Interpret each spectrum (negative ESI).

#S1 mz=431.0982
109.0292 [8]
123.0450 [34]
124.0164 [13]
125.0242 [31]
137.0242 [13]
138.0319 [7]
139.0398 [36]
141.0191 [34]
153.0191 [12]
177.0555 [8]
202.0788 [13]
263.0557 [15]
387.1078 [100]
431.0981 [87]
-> C21H19O10-; most likely C21H20O10 as [M-H]-. No structure assigned.
Annotated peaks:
109.0292: C6H5O2-
123.0450: C7H7O2-
124.0164: C6H4O3-•
125.0242: C6H5O3-
137.0242: C7H5O3-
139.0398: C7H7O3-
141.0191: C6H5O4-
153.0191: C7H5O4-
177.0555: C10H9O3-
263.0557: C13H11O6-
387.1078: C20H19O8- (CO2 lost)
431.0981: C21H19O10- precursor

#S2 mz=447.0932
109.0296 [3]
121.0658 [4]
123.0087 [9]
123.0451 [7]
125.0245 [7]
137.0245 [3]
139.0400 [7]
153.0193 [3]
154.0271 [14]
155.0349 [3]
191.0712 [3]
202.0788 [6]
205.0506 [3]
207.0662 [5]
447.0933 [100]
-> C21H19O11-; most likely C21H20O11 as [M-H]-. No structure assigned.
Annotated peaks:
109.0296: C6H5O2-
121.0658: C8H9O-
123.0451: C7H7O2-
125.0245: C6H5O3-
137.0245: C7H5O3-
139.0400: C7H7O3-
153.0193: C7H5O4-
154.0271: C7H6O4-•
155.0349: C7H7O4-
191.0712: C11H11O3-
205.0506: C11H9O4-
207.0662: C11H11O4-
447.0933: C21H19O11- precursor

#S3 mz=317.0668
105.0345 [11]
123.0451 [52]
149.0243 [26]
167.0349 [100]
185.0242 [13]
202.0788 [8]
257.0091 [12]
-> The ion is C16H13O7-.
Annotated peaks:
105.0345: C7H5O-
123.0451: C7H7O2-
149.0243: C8H5O3-
167.0349: C8H7O4-

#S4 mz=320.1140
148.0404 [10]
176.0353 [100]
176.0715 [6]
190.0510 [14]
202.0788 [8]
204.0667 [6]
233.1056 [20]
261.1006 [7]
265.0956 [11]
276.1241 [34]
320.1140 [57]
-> C16H18NO6-; most likely C16H19NO6 as [M-H]-. No structure assigned.
Annotated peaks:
148.0404: C8H6NO2-
176.0353: C9H6NO3-
176.0715: C10H10NO2-
190.0510: C10H8NO3-
204.0667: C11H10NO3-
233.1056: C13H15NO3-•
265.0956: C13H15NO5-•
276.1241: C15H18NO4- (CO2 lost)
320.1140: C16H18NO6- precursor

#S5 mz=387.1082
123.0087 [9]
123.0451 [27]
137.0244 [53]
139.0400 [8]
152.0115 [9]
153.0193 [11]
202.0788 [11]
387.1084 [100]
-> The ion is C20H19O8-.
Annotated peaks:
123.0451: C7H7O2-
137.0244: C7H5O3-
139.0400: C7H7O3-
152.0115: C7H4O4-•
153.0193: C7H5O4-
387.1084: C20H19O8- precursor

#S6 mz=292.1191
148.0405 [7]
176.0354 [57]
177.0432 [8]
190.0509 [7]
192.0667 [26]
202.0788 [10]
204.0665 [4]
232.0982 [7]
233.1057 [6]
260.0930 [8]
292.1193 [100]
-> The ion is C15H18NO5-.
Annotated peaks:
148.0405: C8H6NO2-
176.0354: C9H6NO3-
177.0432: C9H7NO3-•
190.0509: C10H8NO3-
192.0667: C10H10NO3-
204.0665: C11H10NO3- (C4H8O2 lost)
232.0982: C13H14NO3- (C2H4O2 lost)
260.0930: C14H14NO4- (CH4O lost)
292.1193: C15H18NO5- precursor

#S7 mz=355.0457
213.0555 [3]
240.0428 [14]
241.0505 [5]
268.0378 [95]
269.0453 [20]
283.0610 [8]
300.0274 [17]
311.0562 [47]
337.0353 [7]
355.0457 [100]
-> C18H11O8-; most likely C18H12O8 as [M-H]-. No structure assigned.
Annotated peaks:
240.0428: C14H8O4-•
241.0505: C14H9O4-
268.0378: C15H8O5-•
269.0453: C15H9O5- (C3H2O3 lost)
283.0610: C16H11O5- (C2O3 lost)
300.0274: C15H8O7-•
311.0562: C17H11O6- (CO2 lost)
355.0457: C18H11O8- precursor

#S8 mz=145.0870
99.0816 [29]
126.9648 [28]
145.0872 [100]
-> The ion is C7H13O3-.
Annotated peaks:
99.0816: C6H11O- (CH2O2 lost)
145.0872: C7H13O3- precursor

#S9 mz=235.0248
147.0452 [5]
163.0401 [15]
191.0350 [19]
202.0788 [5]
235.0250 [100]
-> C11H7O6-; most likely C11H8O6 as [M-H]-. No structure assigned.
Annotated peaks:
147.0452: C9H7O2- (C2O4 lost)
163.0401: C9H7O3- (C2O3 lost)
191.0350: C10H7O4- (CO2 lost)
235.0250: C11H7O6- precursor

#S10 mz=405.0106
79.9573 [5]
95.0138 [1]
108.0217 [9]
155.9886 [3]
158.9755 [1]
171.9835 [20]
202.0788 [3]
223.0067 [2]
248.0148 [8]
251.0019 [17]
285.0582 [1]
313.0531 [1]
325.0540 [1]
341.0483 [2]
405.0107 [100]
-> C18H13O7S2-; most likely C18H14O7S2 as [M-H]-. No structure assigned.
Annotated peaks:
95.0138: C5H3O2-
108.0217: C6H4O2-•
155.9886: C6H4O3S-•
171.9835: C6H4O4S-•
223.0067: C10H7O4S-
248.0148: C12H8O4S-•
251.0019: C11H7O5S-
285.0582: C16H13O3S-
313.0531: C17H13O4S- (CO3S lost)
325.0540: C18H13O4S- (SO3 lost)
341.0483: C18H13O5S- (O2S lost)
405.0107: C18H13O7S2- precursor
Candidates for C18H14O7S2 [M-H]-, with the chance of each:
2,4-bis[(4-hydroxyphenyl)sulfonyl]phenol, O=S(=O)(c1ccc(O)cc1)c1ccc(O)c(S(=O)(=O)c2ccc(O)cc2)c1: 0.18
O=S(=O)(O)c1ccc(Oc2ccc(S(=O)(=O)c3ccc(O)cc3)cc2)cc1 (in silico): 0.14
O=S(=O)(Oc1ccc(S(=O)(=O)c2ccc(O)cc2)cc1)c1ccc(O)cc1: 0.07
other: 0.61

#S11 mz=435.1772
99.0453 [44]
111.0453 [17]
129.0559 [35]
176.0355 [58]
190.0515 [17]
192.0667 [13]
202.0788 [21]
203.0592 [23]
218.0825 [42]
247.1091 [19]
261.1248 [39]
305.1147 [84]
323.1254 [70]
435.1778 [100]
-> The ion is C21H27N2O8-.
Annotated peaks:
99.0453: C5H7O2-
111.0453: C6H7O2-
129.0559: C6H9O3-
176.0355: C9H6NO3-
190.0515: C10H8NO3-
192.0667: C10H10NO3-
203.0592: C11H9NO3-•
218.0825: C12H12NO3-
247.1091: C13H15N2O3-
261.1248: C14H17N2O3-
305.1147: C15H17N2O5-
323.1254: C15H19N2O6-
435.1778: C21H27N2O8- precursor

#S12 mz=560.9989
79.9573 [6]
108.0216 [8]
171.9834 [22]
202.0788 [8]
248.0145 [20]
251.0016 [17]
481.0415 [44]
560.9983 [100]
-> C24H17O10S3-; most likely C24H18O10S3 as [M-H]-. No structure assigned. Class: Benzene and substituted derivatives.
Annotated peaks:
108.0216: C6H4O2-•
171.9834: C6H4O4S-•
248.0145: C12H8O4S-•
251.0016: C11H7O5S-
481.0415: C24H17O7S2- (SO3 lost)
560.9983: C24H17O10S3- precursor
Candidates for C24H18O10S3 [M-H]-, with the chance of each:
O=S(=O)(O)c1ccc(Oc2ccc(S(=O)(=O)c3ccc(Oc4ccc(S(=O)(=O)O)cc4)cc3)cc2)cc1 (in silico): 0.17
other: 0.83
